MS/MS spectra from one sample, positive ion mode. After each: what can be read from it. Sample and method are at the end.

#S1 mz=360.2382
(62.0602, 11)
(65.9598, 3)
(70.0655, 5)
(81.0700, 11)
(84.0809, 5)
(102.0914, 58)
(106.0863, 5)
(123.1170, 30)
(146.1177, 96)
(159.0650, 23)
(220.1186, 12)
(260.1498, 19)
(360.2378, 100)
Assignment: The ion is C18H34NO6+. Retention 2.5 min.
Peak assignments: 62.0602 C2H8NO+; 70.0655 C4H8N+; 81.0700 C6H9+; 84.0809 C5H10N+; 102.0914 C5H12NO+; 106.0863 C4H12NO2+; 123.1170 C9H15+; 146.1177 C7H16NO2+; 159.0650 C7H11O4+; 220.1186 C9H18NO5+ loss of C9H16O; 260.1498 C12H22NO5+ loss of C6H12O; 360.2378 precursor

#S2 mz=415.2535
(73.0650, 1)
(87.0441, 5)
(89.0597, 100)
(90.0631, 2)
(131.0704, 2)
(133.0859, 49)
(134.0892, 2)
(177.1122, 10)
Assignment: Tentative: Nonaethylene glycol (C18H38O10, [M+H]+), OCCOCCOCCOCCOCCOCCOCCOCCOCCO, or a close isomer. Class: Organic oxygen compounds > Organooxygen compounds. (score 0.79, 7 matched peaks). Retention 2.6 min.
Peak assignments: 87.0441 C4H7O2+; 89.0597 C4H9O2+; 131.0704 C6H11O3+; 133.0859 C6H13O3+; 177.1122 C8H17O4+

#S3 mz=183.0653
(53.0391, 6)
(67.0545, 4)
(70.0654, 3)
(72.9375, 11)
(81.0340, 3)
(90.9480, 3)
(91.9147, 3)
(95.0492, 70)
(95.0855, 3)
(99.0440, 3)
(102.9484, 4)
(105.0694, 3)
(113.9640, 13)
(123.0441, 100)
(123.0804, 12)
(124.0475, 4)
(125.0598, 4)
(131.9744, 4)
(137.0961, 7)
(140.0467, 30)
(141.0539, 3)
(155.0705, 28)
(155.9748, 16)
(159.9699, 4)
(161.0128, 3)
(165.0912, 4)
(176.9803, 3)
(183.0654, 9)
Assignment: Syringaldehyde, C9H10O4, [M+H]+, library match (level 2). SMILES COc1cc(C=O)cc(OC)c1O. (Phenols). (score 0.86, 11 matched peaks). Retention 2.7 min.
Peak assignments: 53.0391 C4H5+ loss of C5H6O4; 67.0545 C5H7+ loss of C4H4O4; 81.0340 C5H5O+ loss of C4H6O3; 95.0492 C6H7O+ loss of C3H4O3; 123.0441 C7H7O2+ loss of C2H4O2; 140.0467 C7H8O3+•; 155.0705 C8H11O3+ loss of CO; 183.0654 precursor

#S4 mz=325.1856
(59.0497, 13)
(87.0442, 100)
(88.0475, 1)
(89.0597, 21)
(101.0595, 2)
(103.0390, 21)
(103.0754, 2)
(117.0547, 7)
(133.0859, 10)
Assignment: Ion C14H29O8+, likely [M+H]+ of C14H28O8; structure open. Retention 2.7 min.
Ranked candidates for C14H28O8 [M+H]+: formylmethyl hexaethylene glycol, O=CCOCCOCCOCCOCCOCCOCCO: 18%; CCOC(=O)COCCOCCOCCOCCOCCO: 4%; other: 78%
Peak assignments: 59.0497 C3H7O+; 87.0442 C4H7O2+; 89.0597 C4H9O2+; 103.0390 C4H7O3+; 117.0547 C5H9O3+; 133.0859 C6H13O3+ loss of C8H16O5

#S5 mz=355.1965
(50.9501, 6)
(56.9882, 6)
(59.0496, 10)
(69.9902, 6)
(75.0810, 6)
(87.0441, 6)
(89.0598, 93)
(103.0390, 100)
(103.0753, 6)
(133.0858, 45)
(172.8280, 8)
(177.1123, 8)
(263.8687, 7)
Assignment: Ion C15H31O9+, likely [M+H]+ of C15H30O9; structure open. Retention 2.6 min.
Peak assignments: 59.0496 C3H7O+; 75.0810 C4H11O+; 87.0441 C4H7O2+; 89.0598 C4H9O2+; 103.0390 C4H7O3+; 103.0753 C5H11O2+; 133.0858 C6H13O3+; 177.1123 C8H17O4+ loss of C7H14O5

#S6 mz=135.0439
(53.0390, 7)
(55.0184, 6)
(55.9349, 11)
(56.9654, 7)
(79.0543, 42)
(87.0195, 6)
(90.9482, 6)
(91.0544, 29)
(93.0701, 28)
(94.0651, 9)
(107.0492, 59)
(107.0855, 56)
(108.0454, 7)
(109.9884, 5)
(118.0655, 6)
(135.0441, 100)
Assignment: The ion is C8H7O2+. Retention 2.1 min.
Ranked candidates: Phthalide, O=C1OCc2ccccc21 as [M+H]+: 21%; Vanillin, COc1cc(C=O)ccc1O as [M+H-H2O]+: 6%; 6-Methylsalicylic acid, Cc1cccc(O)c1C(=O)O as [M+H-H2O]+: 4%; 3H-cyclopenta[c]pyran-1-one, O=C1OCC=C2C=CC=C12 as [M+H]+: 4%; Mandelic acid, O=C(O)C(O)c1ccccc1 as [M+H-H2O]+: 3%; other: 62%
Peak assignments: 53.0390 C4H5+ loss of C4H2O2; 55.0184 C3H3O+ loss of C5H4O; 79.0543 C6H7+ loss of C2O2; 91.0544 C7H7+ loss of CO2; 107.0492 C7H7O+ loss of CO; 135.0441 precursor

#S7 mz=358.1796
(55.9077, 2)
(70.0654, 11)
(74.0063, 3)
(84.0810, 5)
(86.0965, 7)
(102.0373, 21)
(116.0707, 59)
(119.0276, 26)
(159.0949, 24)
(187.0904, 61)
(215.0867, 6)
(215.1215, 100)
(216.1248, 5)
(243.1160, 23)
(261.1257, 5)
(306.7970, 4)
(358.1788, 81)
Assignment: The ion is C16H28N3O4S+. Class: Carboxylic acids and derivatives. Retention 2.4 min.
Peak assignments: 70.0654 C4H8N+; 84.0810 C5H10N+; 86.0965 C5H12N+; 102.0373 C4H8NS+; 116.0707 C5H10NO2+; 119.0276 C3H7N2OS+; 159.0949 C7H15N2S+ loss of C9H13NO4; 187.0904 C8H15N2OS+ loss of C8H13NO3; 215.1215 C10H19N2OS+ loss of C6H9NO3; 243.1160 C11H19N2O2S+ loss of C5H9NO2; 358.1788 precursor

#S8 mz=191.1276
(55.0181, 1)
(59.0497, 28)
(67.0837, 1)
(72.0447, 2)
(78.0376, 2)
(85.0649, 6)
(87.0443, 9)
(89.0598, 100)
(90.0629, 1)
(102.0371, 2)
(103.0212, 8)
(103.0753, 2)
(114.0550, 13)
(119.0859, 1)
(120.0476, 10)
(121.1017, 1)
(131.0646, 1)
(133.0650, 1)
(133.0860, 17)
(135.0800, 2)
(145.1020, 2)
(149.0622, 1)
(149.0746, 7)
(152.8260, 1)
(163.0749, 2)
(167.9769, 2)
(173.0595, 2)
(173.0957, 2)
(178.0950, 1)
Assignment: The ion is C9H19O4+. Retention 2.4 min.
Ranked candidates for C9H18O4 [M+H]+: 2-[2-(2-prop-1-en-2-yloxyethoxy)ethoxy]ethanol, C=C(C)OCCOCCOCCO: 14%; 2,2-dimethyl-1,3,6,9-tetraoxacycloundecane, CC1(C)OCCOCCOCCO1: 12%; 2-methyl-1,4,7,10-tetraoxacyclododecane, CC1COCCOCCOCCO1: 4%; other: 70%
Peak assignments: 59.0497 C3H7O+ loss of C6H12O3; 85.0649 C5H9O+ loss of C4H10O3; 87.0443 C4H7O2+ loss of C5H12O2; 89.0598 C4H9O2+ loss of C5H10O2; 133.0860 C6H13O3+ loss of C3H6O

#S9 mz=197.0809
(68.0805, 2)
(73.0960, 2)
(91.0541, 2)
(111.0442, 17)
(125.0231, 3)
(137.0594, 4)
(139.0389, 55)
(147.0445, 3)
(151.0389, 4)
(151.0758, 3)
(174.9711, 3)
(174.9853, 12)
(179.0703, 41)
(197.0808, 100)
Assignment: Ion C10H13O4+, likely [M+H]+ of C10H12O4; structure open. Retention 2.3 min.
Ranked candidates for C10H12O4 [M+H]+: 2-methyl-3,4-dihydro-2H-chromene-3,5,7-triol, CC1Oc2cc(O)cc(O)c2CC1O: 13%; other: 87%
Peak assignments: 91.0541 C7H7+ loss of C3H6O4; 111.0442 C6H7O2+ loss of C4H6O2; 125.0231 C6H5O3+ loss of C4H8O; 137.0594 C8H9O2+ loss of C2H4O2; 139.0389 C7H7O3+ loss of C3H6O; 147.0445 C9H7O2+ loss of CH6O2; 151.0389 C8H7O3+ loss of C2H6O; 151.0758 C9H11O2+ loss of CH2O2; 179.0703 C10H11O3+ loss of H2O; 197.0808 precursor

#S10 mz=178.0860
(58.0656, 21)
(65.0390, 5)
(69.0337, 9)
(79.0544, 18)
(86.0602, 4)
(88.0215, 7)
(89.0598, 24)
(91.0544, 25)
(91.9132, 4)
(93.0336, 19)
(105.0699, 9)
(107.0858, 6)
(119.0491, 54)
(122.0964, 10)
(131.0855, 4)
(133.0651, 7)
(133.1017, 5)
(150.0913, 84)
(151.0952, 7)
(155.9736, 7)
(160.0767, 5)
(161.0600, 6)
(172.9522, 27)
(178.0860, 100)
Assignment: The ion is C10H12NO2+. Retention 2.0 min.
Peak assignments: 58.0656 C3H8N+ loss of C7H4O2; 65.0390 C5H5+ loss of C5H7NO2; 69.0337 C4H5O+ loss of C6H7NO; 79.0544 C6H7+ loss of C4H5NO2; 86.0602 C4H8NO+ loss of C6H4O; 91.0544 C7H7+ loss of C3H5NO2; 93.0336 C6H5O+ loss of C4H7NO; 105.0699 C8H9+ loss of C2H3NO2; 107.0858 C8H11+ loss of C2HNO2; 119.0491 C8H7O+ loss of C2H5NO; 122.0964 C8H12N+ loss of C2O2; 133.0651 C9H9O+ loss of CH3NO; 150.0913 C9H12NO+ loss of CO; 160.0767 C10H10NO+ loss of H2O; 161.0600 C10H9O2+ loss of NH3; 178.0860 precursor

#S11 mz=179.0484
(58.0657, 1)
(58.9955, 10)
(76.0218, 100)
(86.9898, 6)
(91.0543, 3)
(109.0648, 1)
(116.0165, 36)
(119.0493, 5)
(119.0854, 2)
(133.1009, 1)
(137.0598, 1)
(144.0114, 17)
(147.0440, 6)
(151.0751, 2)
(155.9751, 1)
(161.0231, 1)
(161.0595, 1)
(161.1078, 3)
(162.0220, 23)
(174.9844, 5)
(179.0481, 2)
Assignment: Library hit: Cys-gly; C5H10N2O3S; [M+H]+; NC(CS)C(O)=NCC(=O)O. Class: Carboxylic acids and derivatives. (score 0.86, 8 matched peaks). Retention 2.3 min.
Peak assignments: 58.9955 C2H3S+ loss of C3H8N2O3; 76.0218 C2H6NS+ loss of C3H5NO3; 86.9898 C3H3OS+ loss of C2H8N2O2; 116.0165 C4H6NOS+ loss of CH5NO2; 144.0114 C5H6NO2S+ loss of H2O + NH3; 162.0220 C5H8NO3S+ loss of NH3; 179.0481 precursor

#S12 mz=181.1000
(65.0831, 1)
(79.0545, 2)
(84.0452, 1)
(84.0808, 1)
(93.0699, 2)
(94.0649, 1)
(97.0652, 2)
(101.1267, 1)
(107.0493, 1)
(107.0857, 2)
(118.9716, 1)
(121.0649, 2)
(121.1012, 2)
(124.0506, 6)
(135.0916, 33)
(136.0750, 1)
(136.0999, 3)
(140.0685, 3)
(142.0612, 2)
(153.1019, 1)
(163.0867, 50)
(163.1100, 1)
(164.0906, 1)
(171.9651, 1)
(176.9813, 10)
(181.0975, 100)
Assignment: The ion is C9H13N2O2+. Retention 2.1 min.
Peak assignments: 93.0699 C7H9+ loss of C2H4N2O2; 107.0857 C8H11+ loss of CH2N2O2; 135.0916 C8H11N2+ loss of CH2O2; 163.0867 C9H11N2O+ loss of H2O; 181.0975 precursor

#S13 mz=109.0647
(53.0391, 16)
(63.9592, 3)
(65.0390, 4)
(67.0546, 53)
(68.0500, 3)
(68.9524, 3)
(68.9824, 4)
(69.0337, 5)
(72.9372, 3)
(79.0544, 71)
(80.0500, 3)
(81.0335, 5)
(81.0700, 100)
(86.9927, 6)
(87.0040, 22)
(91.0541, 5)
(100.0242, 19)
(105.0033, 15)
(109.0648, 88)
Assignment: The ion is C7H9O+. Retention 2.3 min.
Peak assignments: 53.0391 C4H5+ loss of C3H4O; 65.0390 C5H5+ loss of C2H4O; 67.0546 C5H7+ loss of C2H2O; 69.0337 C4H5O+ loss of C3H4; 79.0544 C6H7+ loss of CH2O; 81.0335 C5H5O+ loss of C2H4; 81.0700 C6H9+ loss of CO; 91.0541 C7H7+ loss of H2O; 109.0648 precursor

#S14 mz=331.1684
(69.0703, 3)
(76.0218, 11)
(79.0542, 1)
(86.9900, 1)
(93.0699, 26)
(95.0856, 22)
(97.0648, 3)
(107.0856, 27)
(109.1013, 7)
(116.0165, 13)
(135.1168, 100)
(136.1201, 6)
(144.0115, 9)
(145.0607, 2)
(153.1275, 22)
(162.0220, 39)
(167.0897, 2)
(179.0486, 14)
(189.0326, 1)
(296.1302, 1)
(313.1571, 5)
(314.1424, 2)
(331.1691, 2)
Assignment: The ion is C15H27N2O4S+. Class: Carboxylic acids and derivatives. Retention 2.3 min.
Peak assignments: 76.0218 C2H6NS+; 93.0699 C7H9+; 95.0856 C7H11+; 107.0856 C8H11+; 109.1013 C8H13+; 116.0165 C4H6NOS+; 135.1168 C10H15+ loss of C5H12N2O4S; 144.0115 C5H6NO2S+ loss of C10H21NO2; 153.1275 C10H17O+ loss of C5H10N2O3S; 162.0220 C5H8NO3S+ loss of C10H19NO; 313.1571 C15H25N2O3S+ loss of H2O; 331.1691 precursor

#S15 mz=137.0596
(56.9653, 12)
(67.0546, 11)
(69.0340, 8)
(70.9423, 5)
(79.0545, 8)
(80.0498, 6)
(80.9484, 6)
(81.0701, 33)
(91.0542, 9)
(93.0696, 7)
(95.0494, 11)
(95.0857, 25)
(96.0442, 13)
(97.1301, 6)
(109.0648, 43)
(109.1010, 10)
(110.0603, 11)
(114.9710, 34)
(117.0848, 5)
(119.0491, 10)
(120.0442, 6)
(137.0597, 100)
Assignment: The ion is C8H9O2+. Retention 2.1 min.
Peak assignments: 67.0546 C5H7+ loss of C3H2O2; 69.0340 C4H5O+ loss of C4H4O; 79.0545 C6H7+ loss of C2H2O2; 81.0701 C6H9+ loss of C2O2; 91.0542 C7H7+ loss of CH2O2; 93.0696 C7H9+ loss of CO2; 95.0494 C6H7O+ loss of C2H2O; 109.0648 C7H9O+ loss of CO; 119.0491 C8H7O+ loss of H2O; 137.0597 precursor

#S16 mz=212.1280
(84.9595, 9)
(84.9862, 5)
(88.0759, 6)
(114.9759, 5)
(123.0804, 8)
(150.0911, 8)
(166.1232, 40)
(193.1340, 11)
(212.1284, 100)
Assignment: The ion is C11H18NO3+. Retention 2.0 min.
Peak assignments: 88.0759 C4H10NO+ loss of C7H8O2; 123.0804 C8H11O+ loss of C3H7NO2; 150.0911 C9H12NO+ loss of C2H6O2; 166.1232 C10H16NO+ loss of CH2O2; 212.1284 precursor

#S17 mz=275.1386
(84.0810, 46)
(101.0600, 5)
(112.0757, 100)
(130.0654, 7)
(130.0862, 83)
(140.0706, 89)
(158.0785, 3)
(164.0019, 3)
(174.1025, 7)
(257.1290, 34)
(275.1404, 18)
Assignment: Ion C15H19N2O3+, likely [M+H]+ of C15H18N2O3; structure open. Retention 2.5 min.
Ranked candidates for C15H18N2O3 [M+H]+: O=C(O)CCCCNCC(=O)c1c[nH]c2ccccc12 (in silico): 10%; other: 90%
Peak assignments: 84.0810 C5H10N+ loss of C10H9NO3; 101.0600 C5H9O2+ loss of C10H10N2O; 112.0757 C6H10NO+ loss of C9H9NO2; 130.0654 C9H8N+ loss of C6H11NO3; 130.0862 C6H12NO2+ loss of C9H7NO; 140.0706 C7H10NO2+ loss of C8H9NO; 257.1290 C15H17N2O2+ loss of H2O; 275.1404 precursor

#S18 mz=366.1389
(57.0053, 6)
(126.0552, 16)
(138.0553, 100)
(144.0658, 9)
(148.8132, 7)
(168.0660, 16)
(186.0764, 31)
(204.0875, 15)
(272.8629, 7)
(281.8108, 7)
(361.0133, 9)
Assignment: Putatively Gal.beta.1-4GlcNAc (C14H25NO11, [M+H-H2O]+): CC(=O)NC1C(O)OC(CO)C(OC2OC(CO)C(O)C(O)C2O)C1O The isomer Glycan Lacto-N-biose (CC(=O)NC1C(O)OC(CO)C(O)C1OC1OC(CO)C(O)C(O)C1O) fits about as well. Class: Organic oxygen compounds > Organooxygen compounds. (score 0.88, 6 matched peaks). Retention 2.3 min.
Peak assignments: 126.0552 C6H8NO2+; 138.0553 C7H8NO2+; 144.0658 C6H10NO3+; 168.0660 C8H10NO3+ loss of C6H14O7; 186.0764 C8H12NO4+ loss of C6H12O6; 204.0875 C8H14NO5+ loss of C6H10O5

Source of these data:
Organism: Homo sapiens
Mass spectrometer: Q Exactive
Time: waking
Extract: 80% methanol
Material: saliva
Dataset: SEED - Saliva Dataset
Repository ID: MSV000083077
